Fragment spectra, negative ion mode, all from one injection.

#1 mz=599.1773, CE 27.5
109.030 67 (C6H5O2-) / 121.030 28 (C7H5O2-) / 123.009 126 / 124.017 129 (C6H4O3-•) / 125.025 27 (C6H5O3-) / 134.038 43 (C8H6O2-•) / 135.046 29 (C8H7O2-) / 139.040 41 (C7H7O3-) / 145.030 25 (C9H5O2-) / 237.056 31 (C15H9O3-) / 238.063 24 (C15H10O3-•) / 239.072 24 (C15H11O3-) / 241.051 32 (C14H9O4-) / 254.058 37 (C15H10O4-•) / 255.066 175 (C15H11O4-) / 256.074 112 (C15H12O4-•) / 270.090 27 (C16H14O4-•) / 271.097 110 (C16H15O4-) / 300.064 59 (C16H12O6-•) / 315.088 232 (C17H15O6-) / 459.129 77 (C23H23O10-) / 599.177 1000 (precursor)
C30H31O13-; most likely C30H32O13 as [M-H]-. No structure assigned.

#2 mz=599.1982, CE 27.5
71.014 49 (C3H3O2-) / 93.035 32 / 107.014 32 / 111.009 44 (C5H3O3-) / 123.009 111 / 124.017 33 (C6H4O3-•) / 125.025 173 (C6H5O3-) / 139.004 62 / 140.012 62 (C6H4O4-•) / 151.004 51 / 165.019 35 (C8H5O4-) / 168.006 124 (C7H4O5-•) / 169.014 218 (C7H5O5-) / 181.051 92 / 183.030 43 (C8H7O5-) / 191.056 29 / 196.074 59 / 211.025 68 (C9H7O6-) / 225.040 47 / 271.047 26 (C11H11O8-) / 285.061 28 / 599.198 1000 (precursor)
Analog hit: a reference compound | CC(C)(O)C=C1C(=O)C(C)(C)C(=O)C(C)(C)C1(O)OC1OC(COC(=O)c2cc(O)c(O)c(O)c2)C(O)C(O)C1O | [M-H]- | delta +15.9949 | +O. Formula C27H36O15, [M-H]-. The scaffold is a hypothesis.

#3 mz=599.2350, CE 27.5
59.014 92 (C2H3O2-) / 71.014 199 (C3H3O2-) / 85.030 77 (C4H5O2-) / 107.014 212 / 109.030 111 (C6H5O2-) / 123.009 451 / 124.017 390 (C6H4O3-•) / 125.025 770 (C6H5O3-) / 134.038 70 / 139.004 133 / 139.040 72 (C7H7O3-) / 140.012 83 / 151.004 411 / 169.014 1000 (C7H5O5-) / 223.024 131 (C10H7O6-) / 255.066 205 (C15H11O4-) / 256.074 160 (C15H12O4-•) / 271.098 122 (C16H15O4-) / 283.045 228 / 300.063 99 / 315.088 300 (C17H15O6-) / 343.068 160 (C14H15O10-)
C28H39O14-; most likely C28H40O14 as [M-H]-. No structure assigned.

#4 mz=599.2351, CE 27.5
59.014 63 (C2H3O2-) / 61.988 28 / 71.014 39 (C3H3O2-) / 79.019 19 (C5H3O-) / 85.030 46 (C4H5O2-) / 95.014 20 (C5H3O2-) / 101.025 32 (C4H5O3-) / 107.014 79 / 111.009 22 (C5H3O3-) / 113.024 48 (C5H5O3-) / 123.009 174 / 125.025 268 (C6H5O3-) / 139.004 60 / 140.012 26 / 141.020 24 (C6H5O4-) / 151.004 156 / 153.020 26 (C7H5O4-) / 168.007 29 / 169.014 329 (C7H5O5-) / 283.046 97 (C12H11O8-) / 343.067 35 (C14H15O10-) / 599.234 1000 (precursor)
C28H39O14-; most likely C28H40O14 as [M-H]-. No structure assigned.
Structure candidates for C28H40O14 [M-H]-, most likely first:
CC1=CCC(C(C)(C)OC2OC(COC3OC(CO)C(O)C3OC(=O)c3cc(O)c(O)c(O)c3)C(O)C(O)C2O)CC1 (0.15)
not listed (0.85)

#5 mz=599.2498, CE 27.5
85.030 151 (C4H5O2-) / 111.045 427 (C6H7O2-) / 113.025 151 (C5H5O3-) / 129.020 187 (C5H5O4-) / 139.040 125 (C7H7O3-) / 165.092 325 (C10H13O2-) / 179.071 104 (C10H11O3-) / 181.087 193 (C10H13O3-) / 183.066 491 (C9H11O4-) / 207.066 174 (C11H11O4-) / 208.074 269 (C11H12O4-•) / 209.082 1000 (C11H13O4-) / 225.077 984 (C11H13O5-) / 248.069 184 (C13H12O5-•) / 361.203 711 (C21H29O5-) / 363.182 126 (C20H27O6-) / 373.166 537 (C21H25O6-) / 375.181 113 (C21H27O6-) / 389.161 376 (C21H25O7-) / 411.145 511 (C23H23O7-) / 581.240 246 (C32H37O10- (loss of H2O)) / 599.248 414 (precursor)
Best ion formula, uncertain: C32H39O11-.

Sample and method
Study organism: Callistemon rigidus
Acquired on: Q Exactive
Study: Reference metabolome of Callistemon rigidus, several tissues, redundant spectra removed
